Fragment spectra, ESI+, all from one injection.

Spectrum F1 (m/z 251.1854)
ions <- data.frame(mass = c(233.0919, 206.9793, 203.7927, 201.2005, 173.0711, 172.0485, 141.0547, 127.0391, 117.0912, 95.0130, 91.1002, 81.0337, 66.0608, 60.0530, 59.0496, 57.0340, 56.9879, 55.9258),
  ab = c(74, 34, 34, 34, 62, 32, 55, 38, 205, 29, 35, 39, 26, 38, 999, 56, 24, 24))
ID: Likely formula C12H26O5 ([M+H]+, ion C12H27O5+). Likely class: Organooxygen compounds. (p = 0.94). Observed at 2.6 min.
Chance of each structure for C12H26O5 [M+H]+: Tetrapropylene glycol, CC(O)COC(C)COC(C)COC(C)CO 52%; CC(O)COC(C)COCC(C)OCC(C)O 5%; 1-[2-[2-(2-hydroxypropoxy)propoxy]propoxy]propan-2-ol, CC(O)COCC(C)OCC(C)OCC(C)O 5%; CC(O)COCC(C)OC(C)COCC(C)O 5%; not listed 33%
Peaks: 57.0340 C3H5O+; 59.0496 C3H7O+; 117.0912 C6H13O2+

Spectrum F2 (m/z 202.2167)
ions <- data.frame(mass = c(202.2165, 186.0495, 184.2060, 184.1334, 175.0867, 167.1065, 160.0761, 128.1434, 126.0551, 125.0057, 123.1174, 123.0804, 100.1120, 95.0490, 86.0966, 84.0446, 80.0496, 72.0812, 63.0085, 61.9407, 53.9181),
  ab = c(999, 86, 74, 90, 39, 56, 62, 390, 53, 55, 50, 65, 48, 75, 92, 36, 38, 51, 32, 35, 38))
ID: Ion formula C12H28NO+; adduct and structure open. (p = 0.94). Observed at 3.6 min.
Peaks: 72.0812 C4H10N+; 86.0966 C5H12N+; 100.1120 C6H14N+; 128.1434 C8H18N+ (C4H10O lost); 184.2060 C12H26N+ (H2O lost); 202.2165 C12H28NO+ precursor

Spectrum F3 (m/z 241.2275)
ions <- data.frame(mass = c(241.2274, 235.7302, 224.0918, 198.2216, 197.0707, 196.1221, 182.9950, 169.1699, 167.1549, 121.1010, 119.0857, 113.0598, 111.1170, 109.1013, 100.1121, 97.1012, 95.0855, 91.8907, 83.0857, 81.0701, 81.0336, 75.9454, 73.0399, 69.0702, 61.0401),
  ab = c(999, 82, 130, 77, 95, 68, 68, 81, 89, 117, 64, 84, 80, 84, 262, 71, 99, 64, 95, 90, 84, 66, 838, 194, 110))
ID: Ion formula C14H29N2O+; adduct and structure open. (p = 0.99). Observed at 4.0 min.
Peaks: 69.0702 C5H9+; 73.0399 C2H5N2O+; 81.0336 C5H5O+; 81.0701 C6H9+; 83.0857 C6H11+; 95.0855 C7H11+; 97.1012 C7H13+; 100.1121 C6H14N+; 109.1013 C8H13+; 111.1170 C8H15+; 119.0857 C9H11+; 121.1010 C9H13+; 167.1549 C10H19N2+ (C4H10O lost); 169.1699 C10H21N2+ (C4H8O lost); 198.2216 C13H28N+ (HNCO lost); 241.2274 C14H29N2O+ precursor

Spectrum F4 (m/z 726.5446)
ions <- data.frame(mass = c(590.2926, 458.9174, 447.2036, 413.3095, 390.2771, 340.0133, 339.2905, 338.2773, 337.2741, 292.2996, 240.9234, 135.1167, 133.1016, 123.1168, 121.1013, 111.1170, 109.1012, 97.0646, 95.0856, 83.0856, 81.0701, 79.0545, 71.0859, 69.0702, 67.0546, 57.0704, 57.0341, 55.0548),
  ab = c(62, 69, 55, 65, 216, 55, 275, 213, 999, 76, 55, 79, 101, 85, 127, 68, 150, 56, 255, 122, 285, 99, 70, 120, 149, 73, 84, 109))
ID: Likely formula C41H76NO7P ([M+H]+, ion C41H77NO7P+). Likely class: Glycerophospholipids. (p = 0.91). Observed at 6.8 min.
Peaks: 55.0548 C4H7+; 57.0341 C3H5O+; 57.0704 C4H9+; 67.0546 C5H7+; 69.0702 C5H9+; 71.0859 C5H11+; 79.0545 C6H7+; 81.0701 C6H9+; 83.0856 C6H11+; 95.0856 C7H11+; 97.0646 C6H9O+; 109.1012 C8H13+; 111.1170 C8H15+; 121.1013 C9H13+; 123.1168 C9H15+; 133.1016 C10H13+; 135.1167 C10H15+; 292.2996 C20H38N+; 337.2741 C21H37O3+; 339.2905 C21H39O3+; 390.2771 C20H41NO4P+

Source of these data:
MS platform: Q Exactive
Method: solvent blank
Run type: blank
Tags: Human milk, Breastmilk
Accession: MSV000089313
